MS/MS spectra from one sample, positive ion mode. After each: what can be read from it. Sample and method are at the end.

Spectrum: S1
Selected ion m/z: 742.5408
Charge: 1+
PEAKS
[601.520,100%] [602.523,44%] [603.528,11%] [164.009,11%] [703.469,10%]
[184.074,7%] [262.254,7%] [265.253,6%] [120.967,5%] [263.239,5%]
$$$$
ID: Composition C41H77NO8P+; not identified further. Confidence 0.99. Retention 9.7 min.
Peak assignments: m/z 601.520 C39H69O4+; m/z 265.253 C18H33O+; m/z 262.254 C18H32N+; m/z 184.074 C5H15NO4P+

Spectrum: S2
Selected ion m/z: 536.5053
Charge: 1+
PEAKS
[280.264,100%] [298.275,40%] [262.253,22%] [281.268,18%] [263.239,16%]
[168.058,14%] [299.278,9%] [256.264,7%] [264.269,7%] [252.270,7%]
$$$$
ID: Composition C34H66NO3+; not identified further. Confidence 1.00. Retention 9.8 min.
Peak assignments: m/z 298.275 C18H36NO2+; m/z 280.264 C18H34NO+; m/z 264.269 C18H34N+; m/z 263.239 C18H31O+; m/z 262.253 C18H32N+; m/z 256.264 C16H34NO+; m/z 252.270 C17H34N+

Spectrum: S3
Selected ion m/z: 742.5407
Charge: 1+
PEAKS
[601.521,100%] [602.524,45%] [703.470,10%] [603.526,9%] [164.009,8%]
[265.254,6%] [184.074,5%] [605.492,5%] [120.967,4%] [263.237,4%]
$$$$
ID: Composition C41H77NO8P+; not identified further. Likely class: Glycerophospholipids. Confidence 0.99. Retention 9.8 min.
Peak assignments: m/z 605.492 C34H70O6P+; m/z 601.521 C39H69O4+; m/z 265.254 C18H33O+; m/z 184.074 C5H15NO4P+

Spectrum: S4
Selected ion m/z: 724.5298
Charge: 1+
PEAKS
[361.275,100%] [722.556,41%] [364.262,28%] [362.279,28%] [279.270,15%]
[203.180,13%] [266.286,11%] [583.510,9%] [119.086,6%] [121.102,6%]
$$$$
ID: C41H75NO7P+; most likely C41H74NO7P as [M+H]+. No structure assigned. Confidence 0.97. Retention 9.8 min.
Peak assignments: m/z 583.510 C39H67O3+; m/z 364.262 C18H39NO4P+; m/z 361.275 C23H37O3+; m/z 279.270 C19H35O+; m/z 266.286 C18H36N+; m/z 203.180 C15H23+; m/z 121.102 C9H13+; m/z 119.086 C9H11+

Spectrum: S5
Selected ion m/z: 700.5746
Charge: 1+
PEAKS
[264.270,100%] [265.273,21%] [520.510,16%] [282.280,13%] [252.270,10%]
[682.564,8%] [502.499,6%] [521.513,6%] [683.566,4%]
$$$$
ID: [M+H]+ of HexCer 18:1;O2/16:0, C40H77NO8 (rule-based lipid annotation). Double-bond positions are not determined. Retention 9.8 min.
Peak assignments: m/z 682.564 C40H76NO7+ (H2O lost); m/z 520.510 C34H66NO2+; m/z 502.499 C34H64NO+; m/z 282.280 C18H36NO+; m/z 264.270 C18H34N+; m/z 252.270 C17H34N+

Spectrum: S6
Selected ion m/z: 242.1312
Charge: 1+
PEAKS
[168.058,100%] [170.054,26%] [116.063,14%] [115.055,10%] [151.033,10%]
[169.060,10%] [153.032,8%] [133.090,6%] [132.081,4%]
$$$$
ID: threo-Dihydrobupropion, CC(NC(C)(C)C)C(O)c1cccc(Cl)c1 or a close isomer (C13H20ClNO, [M+H]+). Likely class: Benzene and substituted derivatives. Confidence 0.92. Retention 9.8 min.
Peak assignments: m/z 168.058 C9H11ClN+ (C4H10O lost); m/z 132.081 C9H10N+; m/z 116.063 C9H8+•; m/z 115.055 C9H7+
Ranked candidates for C13H20ClNO [M+H]+: threo-Dihydrobupropion, CC(NC(C)(C)C)C(O)c1cccc(Cl)c1, p=46%; not listed, p=54%

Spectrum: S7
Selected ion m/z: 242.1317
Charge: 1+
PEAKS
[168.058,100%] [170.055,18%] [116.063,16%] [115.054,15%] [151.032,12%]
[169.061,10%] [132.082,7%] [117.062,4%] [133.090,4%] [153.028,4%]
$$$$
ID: threo-Dihydrobupropion, CC(NC(C)(C)C)C(O)c1cccc(Cl)c1 or a close isomer (C13H20ClNO, [M+H]+). Confidence 0.91. Retention 9.9 min.
Peak assignments: m/z 168.058 C9H11ClN+ (C4H10O lost); m/z 116.063 C9H8+•; m/z 115.054 C9H7+
Ranked candidates for C13H20ClNO [M+H]+: threo-Dihydrobupropion, CC(NC(C)(C)C)C(O)c1cccc(Cl)c1, p=46%; not listed, p=54%

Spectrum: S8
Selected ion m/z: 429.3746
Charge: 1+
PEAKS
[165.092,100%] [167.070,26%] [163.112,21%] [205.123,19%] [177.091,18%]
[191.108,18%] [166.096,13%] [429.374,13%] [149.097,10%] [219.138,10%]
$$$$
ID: Composition C29H49O2+; not identified further. Confidence 0.99. Retention 10.0 min.
Peak assignments: m/z 429.374 C29H49O2+ (precursor); m/z 219.138 C14H19O2+; m/z 205.123 C13H17O2+; m/z 191.108 C12H15O2+; m/z 177.091 C11H13O2+; m/z 165.092 C10H13O2+; m/z 163.112 C11H15O+; m/z 149.097 C10H13O+

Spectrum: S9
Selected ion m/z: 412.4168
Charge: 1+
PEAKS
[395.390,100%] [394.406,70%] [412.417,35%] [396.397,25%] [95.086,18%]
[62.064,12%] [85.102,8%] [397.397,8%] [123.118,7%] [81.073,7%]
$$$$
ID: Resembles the [M+H]+ spectrum of Arachidoyl Ethanolamide (CCCCCCCCCCCCCCCCCCCC(=O)NCCO, m/z 356.3523); the precursor differs by +C4H8. Ion C26H54NO2+, neutral C26H53NO2. Suggests C4H8 more (longer chain). The formula is firmer than the structure. Retention 10.1 min.
Peak assignments: m/z 412.417 C26H54NO2+ (precursor); m/z 395.390 C26H51O2+ (NH3 lost); m/z 394.406 C26H52NO+ (H2O lost); m/z 95.086 C7H11+; m/z 85.102 C6H13+

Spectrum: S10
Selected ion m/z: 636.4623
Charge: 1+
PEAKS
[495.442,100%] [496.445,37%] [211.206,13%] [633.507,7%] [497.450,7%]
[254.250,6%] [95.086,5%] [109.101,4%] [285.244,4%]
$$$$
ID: Lipid: PE 28:0 (C33H66NO8P, [M+H]+). Retention 10.1 min.
Peak assignments: m/z 495.442 C31H59O4+; m/z 285.244 C17H33O3+; m/z 254.250 C16H32NO+; m/z 211.206 C14H27O+; m/z 109.101 C8H13+; m/z 95.086 C7H11+

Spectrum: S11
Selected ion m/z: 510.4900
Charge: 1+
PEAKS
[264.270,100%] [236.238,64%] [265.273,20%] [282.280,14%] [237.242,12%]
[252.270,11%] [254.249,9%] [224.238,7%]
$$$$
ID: Cer 32:1;O2, C32H63NO3, [M+H]+; ceramide by its class-specific fragments. Only the total of carbons and double bonds is known. Retention 10.2 min.
Peak assignments: m/z 282.280 C18H36NO+; m/z 264.270 C18H34N+; m/z 254.249 C16H32NO+; m/z 252.270 C17H34N+; m/z 236.238 C16H30N+; m/z 224.238 C15H30N+

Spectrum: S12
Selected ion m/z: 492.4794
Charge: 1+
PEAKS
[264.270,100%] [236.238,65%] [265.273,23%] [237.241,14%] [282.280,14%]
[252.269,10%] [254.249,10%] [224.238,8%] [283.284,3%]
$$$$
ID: Cer 32:1;O2, C32H63NO3, [M+H-H2O]+; ceramide by its class-specific fragments. Only the total of carbons and double bonds is known. Retention 10.2 min.
Peak assignments: m/z 282.280 C18H36NO+; m/z 264.270 C18H34N+; m/z 254.249 C16H32NO+; m/z 252.269 C17H34N+; m/z 236.238 C16H30N+; m/z 224.238 C15H30N+

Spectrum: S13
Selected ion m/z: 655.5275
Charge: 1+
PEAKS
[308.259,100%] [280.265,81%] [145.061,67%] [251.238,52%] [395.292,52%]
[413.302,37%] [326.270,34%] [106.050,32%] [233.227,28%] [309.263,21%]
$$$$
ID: C37H71N2O7+; most likely C37H70N2O7 as [M+H]+. No structure assigned. Confidence 1.00. Retention 10.2 min.
Peak assignments: m/z 413.302 C22H41N2O5+; m/z 395.292 C22H39N2O4+; m/z 326.270 C19H36NO3+; m/z 308.259 C19H34NO2+; m/z 280.265 C18H34NO+; m/z 251.238 C17H31O+; m/z 233.227 C17H29+; m/z 145.061 C5H9N2O3+; m/z 106.050 C3H8NO3+
Ranked candidates for C37H70N2O7 [M+H]+: CC(C)CCCCCCCCCCCC(=O)OC(CCCCCCCCCCCC(C)C)CC(=O)NCC(=O)NC(CO)C(=O)O, p=49%; NAGlySer 15:0/17:0, CCCCCCCCCCCCCCC(=O)OC(CCCCCCCC)CCCCCCCC(=O)NCC(=O)NC(CO)C(=O)O, p=5%; not listed, p=46%

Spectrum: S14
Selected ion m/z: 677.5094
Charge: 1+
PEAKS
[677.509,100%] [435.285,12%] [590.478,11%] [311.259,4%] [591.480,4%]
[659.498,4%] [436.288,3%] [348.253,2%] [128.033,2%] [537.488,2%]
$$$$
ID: C37H70N2NaO7+; most likely C37H70N2O7 as [M+Na]+. No structure assigned. Confidence 0.98. Retention 10.2 min.
Peak assignments: m/z 677.509 C37H70N2NaO7+ (precursor); m/z 659.498 C37H68N2NaO6+ (H2O lost); m/z 435.285 C22H40N2NaO5+; m/z 311.259 C19H35O3+; m/z 128.033 C3H7NNaO3+
Ranked candidates for C37H70N2O7 [M+Na]+: CC(C)CCCCCCCCCCCC(=O)OC(CCCCCCCCCCCC(C)C)CC(=O)NCC(=O)NC(CO)C(=O)O, p=48%; NAGlySer 15:0/17:0, CCCCCCCCCCCCCCC(=O)OC(CCCCCCCC)CCCCCCCC(=O)NCC(=O)NC(CO)C(=O)O, p=7%; CCCC(C)CCCCCCCCCC(CC(=O)NCC(=O)NC(CO)C(=O)O)OC(=O)CCCCCCCCCCCC(C)C, p=5%; not listed, p=40%

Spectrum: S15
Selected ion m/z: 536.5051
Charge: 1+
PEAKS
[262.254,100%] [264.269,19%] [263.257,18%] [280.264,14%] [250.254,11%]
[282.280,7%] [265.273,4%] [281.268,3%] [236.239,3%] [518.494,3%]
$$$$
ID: C34H66NO3+; most likely C34H65NO3 as [M+H]+. No structure assigned. Confidence 0.95. Retention 10.2 min.
Peak assignments: m/z 282.280 C18H36NO+; m/z 280.264 C18H34NO+; m/z 264.269 C18H34N+; m/z 262.254 C18H32N+; m/z 250.254 C17H32N+

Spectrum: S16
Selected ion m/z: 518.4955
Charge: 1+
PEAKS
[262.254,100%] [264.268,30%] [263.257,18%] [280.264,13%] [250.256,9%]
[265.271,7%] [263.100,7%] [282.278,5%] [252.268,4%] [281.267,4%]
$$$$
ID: [M+H-H2O]+ of Cer 34:2;O2, C34H65NO3 (rule-based lipid annotation). Retention 10.2 min.
Peak assignments: m/z 280.264 C18H34NO+; m/z 264.268 C18H34N+; m/z 262.254 C18H32N+

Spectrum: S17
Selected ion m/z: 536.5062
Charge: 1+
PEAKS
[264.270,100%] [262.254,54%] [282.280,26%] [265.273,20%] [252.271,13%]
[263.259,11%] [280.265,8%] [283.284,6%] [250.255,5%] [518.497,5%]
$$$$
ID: Fragments are those of a ceramide. Mass fits Cer 34:2;O2, C34H65NO3, as [M+H]+. Retention 10.3 min.
Peak assignments: m/z 518.497 C34H64NO2+ (H2O lost); m/z 282.280 C18H36NO+; m/z 280.265 C18H34NO+; m/z 264.270 C18H34N+; m/z 262.254 C18H32N+; m/z 250.255 C17H32N+

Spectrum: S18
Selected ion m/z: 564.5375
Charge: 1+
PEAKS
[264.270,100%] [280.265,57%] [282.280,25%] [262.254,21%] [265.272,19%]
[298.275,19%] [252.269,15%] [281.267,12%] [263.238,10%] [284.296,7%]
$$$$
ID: Fragments are those of a ceramide. Mass fits Cer 18:1;O2/18:1, C36H69NO3, as [M+H]+. Double-bond positions are not determined. Retention 10.3 min.
Peak assignments: m/z 298.275 C18H36NO2+; m/z 284.296 C18H38NO+; m/z 282.280 C18H36NO+; m/z 280.265 C18H34NO+; m/z 264.270 C18H34N+; m/z 263.238 C18H31O+; m/z 262.254 C18H32N+; m/z 252.269 C17H34N+

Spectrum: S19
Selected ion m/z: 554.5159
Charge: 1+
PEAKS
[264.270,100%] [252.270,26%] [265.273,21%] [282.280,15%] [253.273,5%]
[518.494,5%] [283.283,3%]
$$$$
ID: C34H68NO4+; most likely C34H67NO4 as [M+H]+. No structure assigned. Confidence 1.00. Retention 10.4 min.
Peak assignments: m/z 518.494 C34H64NO2+ (2 H2O lost); m/z 282.280 C18H36NO+; m/z 264.270 C18H34N+; m/z 252.270 C17H34N+

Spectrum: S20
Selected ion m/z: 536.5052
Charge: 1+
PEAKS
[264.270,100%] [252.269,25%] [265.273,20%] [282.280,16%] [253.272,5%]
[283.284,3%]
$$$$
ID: Fragments are those of a ceramide. Mass fits Cer 18:1;O2/16:1, C34H65NO3, as [M+H]+. Double-bond positions are not determined. Retention 10.4 min.
Peak assignments: m/z 282.280 C18H36NO+; m/z 264.270 C18H34N+; m/z 252.269 C17H34N+

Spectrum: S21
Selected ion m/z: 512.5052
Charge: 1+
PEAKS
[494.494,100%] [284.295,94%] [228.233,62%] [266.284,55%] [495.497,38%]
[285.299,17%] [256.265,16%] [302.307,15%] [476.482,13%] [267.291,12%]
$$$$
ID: Level 3: C32H65NO3 | [M+H]+ | Cer 32:0;O2 or isomer. Retention 10.4 min.
Peak assignments: m/z 494.494 C32H64NO2+ (H2O lost); m/z 476.482 C32H62NO+ (2 H2O lost); m/z 302.307 C18H40NO2+; m/z 284.295 C18H38NO+; m/z 266.284 C18H36N+; m/z 256.265 C16H34NO+; m/z 228.233 C14H30NO+

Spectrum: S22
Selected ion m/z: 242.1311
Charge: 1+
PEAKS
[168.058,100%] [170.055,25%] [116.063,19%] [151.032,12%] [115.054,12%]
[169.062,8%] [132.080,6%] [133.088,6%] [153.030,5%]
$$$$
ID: threo-Dihydrobupropion, CC(NC(C)(C)C)C(O)c1cccc(Cl)c1 or a close isomer (C13H20ClNO, [M+H]+). Confidence 0.91. Retention 10.4 min.
Peak assignments: m/z 168.058 C9H11ClN+ (C4H10O lost); m/z 132.080 C9H10N+; m/z 115.054 C9H7+
Ranked candidates for C13H20ClNO [M+H]+: threo-Dihydrobupropion, CC(NC(C)(C)C)C(O)c1cccc(Cl)c1, p=46%; not listed, p=54%

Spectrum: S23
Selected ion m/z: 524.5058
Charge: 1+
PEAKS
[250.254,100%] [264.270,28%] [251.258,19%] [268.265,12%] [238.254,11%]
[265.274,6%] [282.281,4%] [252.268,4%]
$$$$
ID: C33H66NO3+; most likely C33H65NO3 as [M+H]+. No structure assigned. Confidence 1.00. Retention 10.4 min.
Peak assignments: m/z 282.281 C18H36NO+; m/z 268.265 C17H34NO+; m/z 264.270 C18H34N+; m/z 250.254 C17H32N+; m/z 238.254 C16H32N+

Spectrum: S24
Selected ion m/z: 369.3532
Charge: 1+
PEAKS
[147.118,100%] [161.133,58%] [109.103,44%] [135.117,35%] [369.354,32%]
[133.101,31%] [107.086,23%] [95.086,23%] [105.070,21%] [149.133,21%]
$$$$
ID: Composition C27H45+; not identified further. Likely class: Steroids and steroid derivatives. Possibly formed in the source. Confidence 1.00. Retention 10.4 min.
Peak assignments: m/z 369.354 C27H45+ (precursor); m/z 161.133 C12H17+; m/z 149.133 C11H17+; m/z 147.118 C11H15+; m/z 135.117 C10H15+; m/z 133.101 C10H13+; m/z 107.086 C8H11+; m/z 105.070 C8H9+; m/z 95.086 C7H11+

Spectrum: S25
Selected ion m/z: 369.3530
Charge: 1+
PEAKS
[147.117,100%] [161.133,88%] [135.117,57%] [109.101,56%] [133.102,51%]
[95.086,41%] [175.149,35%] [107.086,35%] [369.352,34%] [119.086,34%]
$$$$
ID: Composition C27H45+; not identified further. Likely class: Steroids and steroid derivatives. Possibly formed in the source. Confidence 1.00. Retention 10.5 min.
Peak assignments: m/z 369.352 C27H45+ (precursor); m/z 175.149 C13H19+; m/z 161.133 C12H17+; m/z 147.117 C11H15+; m/z 135.117 C10H15+; m/z 133.102 C10H13+; m/z 119.086 C9H11+; m/z 109.101 C8H13+; m/z 107.086 C8H11+; m/z 95.086 C7H11+

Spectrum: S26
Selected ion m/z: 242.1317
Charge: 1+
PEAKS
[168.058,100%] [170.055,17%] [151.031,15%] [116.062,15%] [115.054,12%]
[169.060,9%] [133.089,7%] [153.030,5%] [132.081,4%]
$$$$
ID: threo-Dihydrobupropion, CC(NC(C)(C)C)C(O)c1cccc(Cl)c1 or a close isomer (C13H20ClNO, [M+H]+). Confidence 0.91. Retention 10.6 min.
Peak assignments: m/z 168.058 C9H11ClN+ (C4H10O lost); m/z 116.062 C9H8+•; m/z 115.054 C9H7+
Ranked candidates for C13H20ClNO [M+H]+: threo-Dihydrobupropion, CC(NC(C)(C)C)C(O)c1cccc(Cl)c1, p=46%; not listed, p=54%

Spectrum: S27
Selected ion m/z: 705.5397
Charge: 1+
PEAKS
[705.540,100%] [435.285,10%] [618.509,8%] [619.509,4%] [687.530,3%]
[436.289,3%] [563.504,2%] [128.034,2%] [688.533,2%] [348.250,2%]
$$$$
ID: Composition C39H74N2NaO7+; not identified further. Confidence 0.99. Retention 10.6 min.
Peak assignments: m/z 705.540 C39H74N2NaO7+ (precursor); m/z 687.530 C39H72N2NaO6+ (H2O lost); m/z 435.285 C22H40N2NaO5+; m/z 348.250 C19H35NNaO3+

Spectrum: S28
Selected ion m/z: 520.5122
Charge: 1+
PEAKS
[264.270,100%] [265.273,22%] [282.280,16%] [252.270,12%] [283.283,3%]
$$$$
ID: Cer 18:1;O2/16:0, C34H67NO3, [M+H-H2O]+; ceramide by its class-specific fragments. Retention 10.7 min.
Peak assignments: m/z 282.280 C18H36NO+; m/z 264.270 C18H34N+; m/z 252.270 C17H34N+

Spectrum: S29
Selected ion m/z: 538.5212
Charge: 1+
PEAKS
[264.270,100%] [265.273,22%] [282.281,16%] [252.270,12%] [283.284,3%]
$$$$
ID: Level 3: Cer 18:1;O2/16:0 | C34H67NO3 | [M+H]+. Retention 10.7 min.
Peak assignments: m/z 282.281 C18H36NO+; m/z 264.270 C18H34N+; m/z 252.270 C17H34N+

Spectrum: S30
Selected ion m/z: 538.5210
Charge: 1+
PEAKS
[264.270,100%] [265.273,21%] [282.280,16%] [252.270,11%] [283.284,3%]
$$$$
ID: Lipid: Cer 18:1;O2/16:0 (C34H67NO3, [M+H]+). Double-bond positions are not determined. Retention 10.7 min.
Peak assignments: m/z 282.280 C18H36NO+; m/z 264.270 C18H34N+; m/z 252.270 C17H34N+

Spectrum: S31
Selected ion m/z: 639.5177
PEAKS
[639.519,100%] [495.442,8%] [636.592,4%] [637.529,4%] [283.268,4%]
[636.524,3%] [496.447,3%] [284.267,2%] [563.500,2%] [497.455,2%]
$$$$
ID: Unassigned. Retention 10.8 min.

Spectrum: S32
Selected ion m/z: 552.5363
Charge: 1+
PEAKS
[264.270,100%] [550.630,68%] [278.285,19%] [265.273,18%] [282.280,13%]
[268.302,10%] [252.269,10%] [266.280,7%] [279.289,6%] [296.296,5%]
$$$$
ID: Lipid: Cer 18:1;O2/17:0 (C35H69NO3, [M+H]+). Retention 10.9 min.
Peak assignments: m/z 296.296 C19H38NO+; m/z 282.280 C18H36NO+; m/z 278.285 C19H36N+; m/z 264.270 C18H34N+; m/z 252.269 C17H34N+

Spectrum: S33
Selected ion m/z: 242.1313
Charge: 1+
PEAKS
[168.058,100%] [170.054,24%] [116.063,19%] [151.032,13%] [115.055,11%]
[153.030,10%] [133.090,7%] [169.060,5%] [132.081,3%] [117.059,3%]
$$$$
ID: threo-Dihydrobupropion, CC(NC(C)(C)C)C(O)c1cccc(Cl)c1 or a close isomer (C13H20ClNO, [M+H]+). Confidence 0.90. Retention 10.9 min.
Peak assignments: m/z 168.058 C9H11ClN+ (C4H10O lost); m/z 116.063 C9H8+•; m/z 115.055 C9H7+
Ranked candidates for C13H20ClNO [M+H]+: threo-Dihydrobupropion, CC(NC(C)(C)C)C(O)c1cccc(Cl)c1, p=46%; not listed, p=54%

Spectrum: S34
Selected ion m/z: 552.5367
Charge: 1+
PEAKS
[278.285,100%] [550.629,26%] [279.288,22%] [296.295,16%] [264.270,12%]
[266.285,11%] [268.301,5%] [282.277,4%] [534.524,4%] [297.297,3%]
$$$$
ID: C35H70NO3+; most likely C35H69NO3 as [M+H]+. No structure assigned. Confidence 0.99. Retention 10.9 min.
Peak assignments: m/z 296.295 C19H38NO+; m/z 278.285 C19H36N+; m/z 268.301 C18H38N+; m/z 266.285 C18H36N+; m/z 264.270 C18H34N+

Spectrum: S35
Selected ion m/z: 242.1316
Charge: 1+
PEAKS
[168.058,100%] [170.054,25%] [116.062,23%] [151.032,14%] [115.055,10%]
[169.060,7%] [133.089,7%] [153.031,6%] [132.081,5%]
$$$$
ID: threo-Dihydrobupropion, CC(NC(C)(C)C)C(O)c1cccc(Cl)c1 or a close isomer (C13H20ClNO, [M+H]+). Likely class: Benzene and substituted derivatives. Confidence 0.91. Retention 10.9 min.
Peak assignments: m/z 168.058 C9H11ClN+ (C4H10O lost); m/z 132.081 C9H10N+; m/z 116.062 C9H8+•; m/z 115.055 C9H7+
Ranked candidates for C13H20ClNO [M+H]+: threo-Dihydrobupropion, CC(NC(C)(C)C)C(O)c1cccc(Cl)c1, p=46%; not listed, p=54%

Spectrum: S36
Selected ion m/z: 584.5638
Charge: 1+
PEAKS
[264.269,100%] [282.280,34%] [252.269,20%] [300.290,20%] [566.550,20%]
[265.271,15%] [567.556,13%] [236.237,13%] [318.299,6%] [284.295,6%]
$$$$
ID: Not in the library, but it fragments like Cer 36:1;O2 offset by +18.0106 = +H2O. Ion formula C36H74NO4+. Treat the relationship as a lead only. Retention 11.0 min.
Peak assignments: m/z 566.550 C36H72NO3+ (H2O lost); m/z 300.290 C18H38NO2+; m/z 284.295 C18H38NO+; m/z 282.280 C18H36NO+; m/z 264.269 C18H34N+; m/z 252.269 C17H34N+

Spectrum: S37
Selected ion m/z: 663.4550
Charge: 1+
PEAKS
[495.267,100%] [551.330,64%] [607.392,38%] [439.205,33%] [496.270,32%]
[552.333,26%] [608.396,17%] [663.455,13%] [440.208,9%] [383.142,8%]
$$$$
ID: Level 2: Tris(2,4-di-tert-butylphenyl)phosphate | C42H63O4P | [M+H]+ | CC(C)(C)c1ccc(OP(=O)(Oc2ccc(C(C)(C)C)cc2C(C)(C)C)Oc2ccc(C(C)(C)C)cc2C(C)(C)C)c(C(C)(C)C)c1. Retention 11.0 min.
Peak assignments: m/z 663.455 C42H64O4P+ (precursor); m/z 607.392 C38H56O4P+ (C4H8 lost); m/z 551.330 C34H48O4P+; m/z 495.267 C30H40O4P+; m/z 439.205 C26H32O4P+; m/z 383.142 C22H24O4P+

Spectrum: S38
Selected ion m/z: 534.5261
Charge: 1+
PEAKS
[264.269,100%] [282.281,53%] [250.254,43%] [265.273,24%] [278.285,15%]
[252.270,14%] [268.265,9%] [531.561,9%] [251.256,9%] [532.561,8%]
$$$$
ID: ceramide; Cer 35:1;O2; C35H69NO3; [M+H-H2O]+. Sum composition; the individual chains are not resolved. Retention 11.0 min.
Peak assignments: m/z 282.281 C18H36NO+; m/z 278.285 C19H36N+; m/z 268.265 C17H34NO+; m/z 264.269 C18H34N+; m/z 252.270 C17H34N+; m/z 250.254 C17H32N+

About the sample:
Source: Homo sapiens
MS platform: maXis
Run details: material: saliva; extract: methanol; time: time point 1; treatment: before tooth brushing
Data set: SEED - Saliva Metabolomics
